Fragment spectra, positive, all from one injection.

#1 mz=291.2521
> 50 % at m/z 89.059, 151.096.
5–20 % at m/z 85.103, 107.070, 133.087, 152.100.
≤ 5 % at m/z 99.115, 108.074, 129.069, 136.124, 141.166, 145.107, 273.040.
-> Likely formula C16H34O4 ([M+H]+, ion C16H35O4+). Likely class: Organooxygen compounds. Retention 351 s.
Chance of each structure for C16H34O4 [M+H]+: 2-[2-(2-decoxyethoxy)ethoxy]ethanol, CCCCCCCCCCOCCOCCOCCO (0.30); 2-[2-[2-(8-methylnonoxy)ethoxy]ethoxy]ethanol, CC(C)CCCCCCCOCCOCCOCCO (0.16); 2-[2-[2-(7-methylnonoxy)ethoxy]ethoxy]ethanol, CCC(C)CCCCCCOCCOCCOCCO (0.06); 2-[2-[2-(3-methylnonoxy)ethoxy]ethoxy]ethanol, CCCCCCC(C)CCOCCOCCOCCO (0.06); other (0.42)
Peak assignments: 151.096: C6H15O4+; 107.070: C4H11O3+

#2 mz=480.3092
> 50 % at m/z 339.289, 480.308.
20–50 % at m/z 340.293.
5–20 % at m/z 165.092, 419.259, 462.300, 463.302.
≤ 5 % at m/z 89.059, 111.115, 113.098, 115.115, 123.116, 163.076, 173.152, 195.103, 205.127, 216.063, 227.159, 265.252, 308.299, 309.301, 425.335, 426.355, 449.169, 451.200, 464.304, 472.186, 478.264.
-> Level 3: LPE 18:1 | C23H46NO7P | [M+H]+. Retention 357 s.
Peak assignments: 480.308: C23H47NO7P+ precursor; 462.300: C23H45NO6P+ (H2O lost); 339.289: C21H39O3+; 216.063: C5H15NO6P+

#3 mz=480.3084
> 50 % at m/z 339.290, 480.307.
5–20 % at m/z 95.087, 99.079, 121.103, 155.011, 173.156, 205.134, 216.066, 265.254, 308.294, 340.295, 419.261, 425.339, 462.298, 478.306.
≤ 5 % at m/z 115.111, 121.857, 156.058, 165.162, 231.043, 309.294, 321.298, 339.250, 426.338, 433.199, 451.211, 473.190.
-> Fragments are those of a lysophosphatidylethanolamine. Mass fits LPE 18:1, C23H46NO7P, as [M+H]+. The chain is known only by its carbons and double bonds. Retention 358 s.
Peak assignments: 480.307: C23H47NO7P+ precursor; 462.298: C23H45NO6P+ (H2O lost); 339.290: C21H39O3+; 308.294: C20H38NO+; 265.254: C18H33O+

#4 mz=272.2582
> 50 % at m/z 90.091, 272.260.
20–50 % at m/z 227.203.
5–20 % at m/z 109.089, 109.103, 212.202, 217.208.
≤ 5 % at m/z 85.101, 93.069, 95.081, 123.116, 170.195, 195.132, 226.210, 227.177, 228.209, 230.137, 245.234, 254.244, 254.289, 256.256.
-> Likely formula C16H33NO2 ([M+H]+, ion C16H34NO2+). Likely class: Fatty Acyls. Retention 358 s.
Chance of each structure for C16H33NO2 [M+H]+: N-ethyl-N-(2-hydroxyethyl)dodecanamide, CCCCCCCCCCCC(=O)N(CC)CCO (0.15); other (0.85)
Peak assignments: 272.260: C16H34NO2+ precursor; 212.202: C13H26NO+ (C3H8O lost); 93.069: C7H9+; 90.091: C4H12NO+

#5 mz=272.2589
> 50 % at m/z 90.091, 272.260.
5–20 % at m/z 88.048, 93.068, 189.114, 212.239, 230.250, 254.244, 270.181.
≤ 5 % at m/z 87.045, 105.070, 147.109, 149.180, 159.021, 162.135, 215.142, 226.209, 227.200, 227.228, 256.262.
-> Ion formula C16H34NO2+; adduct and structure open. Retention 359 s.
Chance of each structure for C16H33NO2 [M+H]+: 3-dehydrohexadecasphinganine, CCCCCCCCCCCCCC(=O)C(N)CO (0.05); N-(4-hydroxybutyl)dodecanamide, CCCCCCCCCCCC(=O)NCCCCO (0.04); N-dodecyl-N-(2-hydroxyethyl)acetamide, CCCCCCCCCCCCN(CCO)C(C)=O (0.03); other (0.88)
Peak assignments: 272.260: C16H34NO2+ precursor; 227.200: C14H27O2+ (C2H7N lost); 105.070: C8H9+; 90.091: C4H12NO+

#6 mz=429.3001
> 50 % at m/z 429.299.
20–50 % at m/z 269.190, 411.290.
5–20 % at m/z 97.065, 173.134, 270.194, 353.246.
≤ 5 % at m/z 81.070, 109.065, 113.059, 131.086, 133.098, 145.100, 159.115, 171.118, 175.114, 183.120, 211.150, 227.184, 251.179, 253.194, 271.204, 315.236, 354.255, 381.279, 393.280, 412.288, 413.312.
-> Ion formula C27H41O4+; adduct and structure open. Retention 360 s.
Peak assignments: 411.290: C27H39O3+ (H2O lost); 393.280: C27H37O2+ (2 H2O lost); 381.279: C26H37O2+ (CH4O2 lost); 353.246: C24H33O2+ (C3H8O2 lost); 271.204: C19H27O+; 269.190: C19H25O+; 253.194: C19H25+; 251.179: C19H23+; 145.100: C11H13+; 113.059: C6H9O2+; 97.065: C6H9O+

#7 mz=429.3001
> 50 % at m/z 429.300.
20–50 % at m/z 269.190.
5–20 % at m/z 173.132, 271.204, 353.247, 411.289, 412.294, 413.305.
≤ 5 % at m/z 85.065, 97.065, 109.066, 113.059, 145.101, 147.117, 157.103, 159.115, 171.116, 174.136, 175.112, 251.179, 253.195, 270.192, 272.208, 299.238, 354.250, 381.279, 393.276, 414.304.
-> Likely formula C27H40O4 ([M+H]+, ion C27H41O4+). Retention 361 s.
Chance of each structure for C27H40O4 [M+H]+: CC1C2C(CC3C4CC=C5CC(=O)CCC5(C)C4CCC32C)OC12CCC(C)(O)CO2 (0.05); CC1C2C(CC3C4CCC5=CC(=O)CCC5(C)C4CCC32C)OC12CCC(C)(CO)O2 (in silico) (0.05); other (0.90)
Peak assignments: 429.300: C27H41O4+ precursor; 411.289: C27H39O3+ (H2O lost); 381.279: C26H37O2+ (CH4O2 lost); 353.247: C24H33O2+ (C3H8O2 lost); 299.238: C21H31O+; 269.190: C19H25O+; 253.195: C19H25+; 251.179: C19H23+; 175.112: C12H15O+; 173.132: C13H17+; 171.116: C13H15+; 147.117: C11H15+; 145.101: C11H13+; 113.059: C6H9O2+; 97.065: C6H9O+; 85.065: C5H9O+

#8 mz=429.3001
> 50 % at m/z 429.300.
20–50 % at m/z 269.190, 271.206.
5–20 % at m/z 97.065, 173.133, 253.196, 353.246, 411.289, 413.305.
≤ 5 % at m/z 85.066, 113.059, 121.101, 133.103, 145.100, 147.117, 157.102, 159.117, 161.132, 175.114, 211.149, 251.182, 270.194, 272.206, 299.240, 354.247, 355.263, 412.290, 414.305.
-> Tentative composition C27H41O4+. Likely class: Steroids and steroid derivatives. Retention 362 s.
Peak assignments: 429.300: C27H41O4+ precursor; 411.289: C27H39O3+ (H2O lost); 355.263: C24H35O2+ (C3H6O2 lost); 353.246: C24H33O2+ (C3H8O2 lost); 271.206: C19H27O+; 269.190: C19H25O+; 253.196: C19H25+; 211.149: C16H19+; 173.133: C13H17+; 161.132: C12H17+; 159.117: C12H15+; 157.102: C12H13+; 147.117: C11H15+; 145.100: C11H13+; 121.101: C9H13+; 113.059: C6H9O2+; 97.065: C6H9O+; 85.066: C5H9O+

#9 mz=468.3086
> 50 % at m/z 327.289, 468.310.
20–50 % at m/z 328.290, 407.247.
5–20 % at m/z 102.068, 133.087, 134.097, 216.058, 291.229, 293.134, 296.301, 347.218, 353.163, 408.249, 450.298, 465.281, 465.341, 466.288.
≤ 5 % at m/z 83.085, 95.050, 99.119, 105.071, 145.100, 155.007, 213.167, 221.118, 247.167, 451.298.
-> Fragments are those of a lysophosphatidylethanolamine. Mass fits LPE 17:0, C22H46NO7P, as [M+H]+. Retention 366 s.
Peak assignments: 468.310: C22H47NO7P+ precursor; 450.298: C22H45NO6P+ (H2O lost); 327.289: C20H39O3+; 221.118: C13H17O3+; 145.100: C11H13+; 133.087: C6H13O3+; 105.071: C8H9+; 83.085: C6H11+

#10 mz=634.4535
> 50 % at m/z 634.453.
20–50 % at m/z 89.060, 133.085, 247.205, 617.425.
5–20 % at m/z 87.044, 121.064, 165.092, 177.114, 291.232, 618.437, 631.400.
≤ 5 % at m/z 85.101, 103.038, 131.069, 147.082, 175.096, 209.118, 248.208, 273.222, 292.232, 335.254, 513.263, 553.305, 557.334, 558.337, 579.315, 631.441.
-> Ion formula C33H64NO10+; adduct and structure open. Retention 382 s.
Peak assignments: 634.453: C33H64NO10+ precursor; 617.425: C33H61O10+ (NH3 lost); 291.232: C19H31O2+; 273.222: C19H29O+; 247.205: C17H27O+; 209.118: C12H17O3+; 177.114: C11H15NO+•; 175.096: C8H15O4+; 133.085: C6H13O3+; 121.064: C8H9O+; 103.038: C4H7O3+; 89.060: C4H9O2+; 87.044: C4H7O2+; 85.101: C6H13+

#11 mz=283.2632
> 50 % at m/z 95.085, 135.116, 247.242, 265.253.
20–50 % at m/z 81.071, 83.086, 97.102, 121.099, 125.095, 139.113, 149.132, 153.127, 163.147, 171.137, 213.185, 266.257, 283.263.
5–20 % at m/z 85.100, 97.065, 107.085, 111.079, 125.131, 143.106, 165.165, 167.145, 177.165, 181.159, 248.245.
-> Ion formula C18H35O2+; adduct and structure open. Retention 386 s.
Peak assignments: 283.263: C18H35O2+ precursor; 265.253: C18H33O+ (H2O lost); 247.242: C18H31+ (2 H2O lost); 213.185: C13H25O2+ (C5H10 lost); 181.159: C12H21O+; 153.127: C10H17O+; 149.132: C11H17+; 143.106: C8H15O2+; 135.116: C10H15+; 111.079: C7H11O+; 107.085: C8H11+; 97.102: C7H13+; 97.065: C6H9O+; 95.085: C7H11+; 83.086: C6H11+

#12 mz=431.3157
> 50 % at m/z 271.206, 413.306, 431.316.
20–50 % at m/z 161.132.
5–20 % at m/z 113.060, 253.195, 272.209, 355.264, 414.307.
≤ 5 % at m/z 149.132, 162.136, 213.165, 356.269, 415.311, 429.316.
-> Ion formula C27H43O4+; adduct and structure open. Likely class: Steroids and steroid derivatives. Retention 387 s.
Peak assignments: 431.316: C27H43O4+ precursor; 413.306: C27H41O3+ (H2O lost); 355.264: C24H35O2+ (C3H8O2 lost); 271.206: C19H27O+; 253.195: C19H25+; 161.132: C12H17+; 113.060: C6H9O2+

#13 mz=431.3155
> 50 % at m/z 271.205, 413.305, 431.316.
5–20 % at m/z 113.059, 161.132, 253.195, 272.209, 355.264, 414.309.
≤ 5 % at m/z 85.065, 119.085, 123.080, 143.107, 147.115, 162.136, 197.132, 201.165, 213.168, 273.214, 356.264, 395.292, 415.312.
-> Ion formula C27H43O4+; adduct and structure open. Likely class: Steroids and steroid derivatives. Retention 388 s.
Peak assignments: 413.305: C27H41O3+ (H2O lost); 355.264: C24H35O2+ (C3H8O2 lost); 271.205: C19H27O+; 253.195: C19H25+; 161.132: C12H17+; 113.059: C6H9O2+

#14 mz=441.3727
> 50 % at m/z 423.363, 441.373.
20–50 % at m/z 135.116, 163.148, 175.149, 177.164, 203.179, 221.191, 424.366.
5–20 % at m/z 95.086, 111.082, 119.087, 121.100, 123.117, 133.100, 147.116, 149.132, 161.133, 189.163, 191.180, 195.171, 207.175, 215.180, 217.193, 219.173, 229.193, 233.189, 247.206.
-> Ion formula C30H49O2+; adduct and structure open. Likely class: Prenol lipids. Retention 394 s.
Peak assignments: 441.373: C30H49O2+ precursor; 423.363: C30H47O+ (H2O lost); 247.206: C17H27O+; 233.189: C16H25O+; 221.191: C15H25O+; 215.180: C16H23+; 207.175: C14H23O+; 203.179: C15H23+; 191.180: C14H23+; 189.163: C14H21+; 177.164: C13H21+; 175.149: C13H19+; 163.148: C12H19+; 161.133: C12H17+; 149.132: C11H17+; 147.116: C11H15+; 135.116: C10H15+; 123.117: C9H15+; 95.086: C7H11+

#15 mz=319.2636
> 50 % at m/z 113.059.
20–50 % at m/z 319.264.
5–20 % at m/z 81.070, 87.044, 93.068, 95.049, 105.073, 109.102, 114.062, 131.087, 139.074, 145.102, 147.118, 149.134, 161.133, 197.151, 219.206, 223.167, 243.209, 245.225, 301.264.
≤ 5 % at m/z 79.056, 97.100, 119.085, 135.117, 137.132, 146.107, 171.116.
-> Ion formula C21H35O2+; adduct and structure open. Retention 394 s.
Peak assignments: 319.264: C21H35O2+ precursor; 245.225: C18H29+ (C3H6O2 lost); 161.133: C12H17+; 147.118: C11H15+; 145.102: C11H13+; 139.074: C8H11O2+; 137.132: C10H17+; 135.117: C10H15+; 119.085: C9H11+; 113.059: C6H9O2+; 109.102: C8H13+; 95.049: C6H7O+; 87.044: C4H7O2+; 81.070: C6H9+

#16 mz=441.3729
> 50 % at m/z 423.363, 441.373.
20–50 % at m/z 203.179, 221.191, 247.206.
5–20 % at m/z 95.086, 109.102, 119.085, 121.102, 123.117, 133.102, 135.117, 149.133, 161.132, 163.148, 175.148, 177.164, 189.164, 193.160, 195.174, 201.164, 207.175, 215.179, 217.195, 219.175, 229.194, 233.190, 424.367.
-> Tentative: Soyaspongenol C (C30H48O2, [M+H]+), CC1(C)C=CC2(C)CCC3(C)C(=CCC4C5(C)CCC(O)C(C)(CO)C5CCC43C)C2C1, or a close isomer. Retention 395 s.
Peak assignments: 441.373: C30H49O2+ precursor; 423.363: C30H47O+ (H2O lost); 247.206: C17H27O+; 233.190: C16H25O+; 229.194: C17H25+; 221.191: C15H25O+; 219.175: C15H23O+; 217.195: C16H25+; 215.179: C16H23+; 203.179: C15H23+; 201.164: C15H21+; 189.164: C14H21+; 177.164: C13H21+; 175.148: C13H19+; 163.148: C12H19+; 161.132: C12H17+; 149.133: C11H17+; 135.117: C10H15+; 133.102: C10H13+; 123.117: C9H15+; 121.102: C9H13+; 119.085: C9H11+; 109.102: C8H13+; 95.086: C7H11+

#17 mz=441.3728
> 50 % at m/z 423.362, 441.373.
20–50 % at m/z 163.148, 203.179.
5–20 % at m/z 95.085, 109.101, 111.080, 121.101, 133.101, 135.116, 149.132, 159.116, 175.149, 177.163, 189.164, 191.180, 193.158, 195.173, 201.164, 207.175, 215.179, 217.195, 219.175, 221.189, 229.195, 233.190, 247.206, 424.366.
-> Level 3: C30H48O2 | [M+H]+ | Soyaspongenol C or isomer | CC1(C)C=CC2(C)CCC3(C)C(=CCC4C5(C)CCC(O)C(C)(CO)C5CCC43C)C2C1. Retention 396 s.
Peak assignments: 441.373: C30H49O2+ precursor; 423.362: C30H47O+ (H2O lost); 247.206: C17H27O+; 233.190: C16H25O+; 229.195: C17H25+; 221.189: C15H25O+; 219.175: C15H23O+; 217.195: C16H25+; 215.179: C16H23+; 203.179: C15H23+; 201.164: C15H21+; 191.180: C14H23+; 189.164: C14H21+; 177.163: C13H21+; 175.149: C13H19+; 163.148: C12H19+; 159.116: C12H15+; 149.132: C11H17+; 135.116: C10H15+; 133.101: C10H13+; 121.101: C9H13+; 111.080: C7H11O+; 109.101: C8H13+; 95.085: C7H11+

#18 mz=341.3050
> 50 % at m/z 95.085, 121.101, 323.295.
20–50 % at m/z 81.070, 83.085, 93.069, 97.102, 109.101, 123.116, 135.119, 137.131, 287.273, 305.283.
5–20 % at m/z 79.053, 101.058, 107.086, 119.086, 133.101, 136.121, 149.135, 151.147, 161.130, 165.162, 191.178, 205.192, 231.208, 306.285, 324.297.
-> Likely formula C21H40O3 ([M+H]+, ion C21H41O3+). Retention 399 s.
Chance of each structure for C21H40O3 [M+H]+: henicosa-12,15-diene-1,2,4-triol, CCCCCC=CCC=CCCCCCCCC(O)CC(O)CO (0.27); henicosa-12,15-diene-1,2,3-triol, CCCCCC=CCC=CCCCCCCCCC(O)C(O)CO (0.05); other (0.68)
Peak assignments: 323.295: C21H39O2+ (H2O lost); 305.283: C21H37O+ (2 H2O lost); 287.273: C21H35+ (3 H2O lost); 133.101: C10H13+; 123.116: C9H15+; 121.101: C9H13+; 119.086: C9H11+; 109.101: C8H13+; 107.086: C8H11+; 97.102: C7H13+; 95.085: C7H11+; 93.069: C7H9+; 83.085: C6H11+; 81.070: C6H9+; 79.053: C6H7+

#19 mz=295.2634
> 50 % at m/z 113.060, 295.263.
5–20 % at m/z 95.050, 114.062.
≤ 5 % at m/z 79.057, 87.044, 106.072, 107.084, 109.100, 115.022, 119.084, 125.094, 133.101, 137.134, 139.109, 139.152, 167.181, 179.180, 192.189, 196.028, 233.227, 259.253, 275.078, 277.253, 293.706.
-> Ion formula C19H35O2+; adduct and structure open. Retention 409 s.
Chance of each structure for C19H34O2 [M+H]+: tridecyl (2E,4E)-hexa-2,4-dienoate, CC=CC=CC(=O)OCCCCCCCCCCCCC (0.16); other (0.84)
Peak assignments: 295.263: C19H35O2+ precursor; 277.253: C19H33O+ (H2O lost); 233.227: C17H29+ (C2H6O2 lost); 113.060: C6H9O2+; 95.050: C6H7O+; 87.044: C4H7O2+

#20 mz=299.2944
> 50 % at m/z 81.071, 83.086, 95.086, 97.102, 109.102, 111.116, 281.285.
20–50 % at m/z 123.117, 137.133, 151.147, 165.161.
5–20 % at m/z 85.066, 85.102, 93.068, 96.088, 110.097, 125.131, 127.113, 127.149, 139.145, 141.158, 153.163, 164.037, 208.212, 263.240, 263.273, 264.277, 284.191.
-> Ion formula C19H39O2+; adduct and structure open. Retention 416 s.
Peak assignments: 281.285: C19H37O+ (H2O lost); 263.273: C19H35+ (2 H2O lost); 153.163: C11H21+; 151.147: C11H19+; 137.133: C10H17+; 127.149: C9H19+; 123.117: C9H15+; 111.116: C8H15+; 109.102: C8H13+; 95.086: C7H11+; 85.066: C5H9O+; 83.086: C6H11+; 81.071: C6H9+

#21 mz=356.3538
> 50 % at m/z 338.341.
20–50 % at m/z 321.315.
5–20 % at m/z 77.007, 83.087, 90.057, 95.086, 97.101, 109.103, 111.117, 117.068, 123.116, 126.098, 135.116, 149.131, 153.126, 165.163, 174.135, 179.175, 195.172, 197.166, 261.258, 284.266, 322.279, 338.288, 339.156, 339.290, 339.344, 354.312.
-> Ion formula C22H46NO2+; adduct and structure open. Likely class: Fatty Acyls. Retention 426 s.
Peak assignments: 338.341: C22H44NO+ (H2O lost); 321.315: C22H41O+ (H2O + NH3 lost); 261.258: C19H33+ (C3H13NO2 lost); 165.163: C12H21+; 135.116: C10H15+; 123.116: C9H15+; 111.117: C8H15+; 97.101: C7H13+; 95.086: C7H11+

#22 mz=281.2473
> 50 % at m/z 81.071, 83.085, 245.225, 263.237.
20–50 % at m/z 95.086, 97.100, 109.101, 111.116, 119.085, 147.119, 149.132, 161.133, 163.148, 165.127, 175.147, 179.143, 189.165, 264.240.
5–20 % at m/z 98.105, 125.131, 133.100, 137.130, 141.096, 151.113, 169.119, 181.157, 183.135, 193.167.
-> Ion formula C18H33O2+; adduct and structure open. Likely class: Fatty Acyls. Retention 436 s.
Peak assignments: 263.237: C18H31O+ (H2O lost); 245.225: C18H29+ (2 H2O lost); 179.143: C12H19O+; 165.127: C11H17O+; 163.148: C12H19+; 149.132: C11H17+; 125.131: C9H17+; 119.085: C9H11+; 111.116: C8H15+; 109.101: C8H13+; 97.100: C7H13+; 95.086: C7H11+; 83.085: C6H11+; 81.071: C6H9+

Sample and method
Species: Homo sapiens
Mass spectrometer: maXis impact HD
Study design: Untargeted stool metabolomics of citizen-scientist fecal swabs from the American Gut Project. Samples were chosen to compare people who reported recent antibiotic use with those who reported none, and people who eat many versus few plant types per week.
Extract: 90% ethanol-water
Material: stool (fecal swab)
Method: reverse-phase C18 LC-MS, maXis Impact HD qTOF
Data set: American Gut Phase 1 - Metabolomics
